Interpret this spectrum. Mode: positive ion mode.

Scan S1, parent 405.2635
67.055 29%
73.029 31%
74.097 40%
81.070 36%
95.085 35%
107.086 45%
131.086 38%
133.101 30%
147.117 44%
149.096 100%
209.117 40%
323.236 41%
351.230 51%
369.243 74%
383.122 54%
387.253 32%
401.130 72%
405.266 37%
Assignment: Ion C24H37O5+, likely [M+H]+ of C24H36O5; structure open. Class: Steroids and steroid derivatives. Confidence 0.93. tR 263 s.
Fragment ions: 67.055 C5H7+; 73.029 C3H5O2+; 81.070 C6H9+; 95.085 C7H11+; 107.086 C8H11+; 131.086 C10H11+; 147.117 C11H15+; 149.096 C10H13O+; 209.117 C12H17O3+; 323.236 C23H31O+ loss of CH6O4; 369.243 C24H33O3+ loss of 2 H2O; 387.253 C24H35O4+ loss of H2O; 405.266 precursor

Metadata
Sample origin: Homo sapiens
Instrument: Q Exactive
Study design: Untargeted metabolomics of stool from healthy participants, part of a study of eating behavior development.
Extract: ethanol-water (9:1)
Clinical group: healthy
Material: stool
Method: C18 RP-UHPLC, Q Exactive, positive mode
Study: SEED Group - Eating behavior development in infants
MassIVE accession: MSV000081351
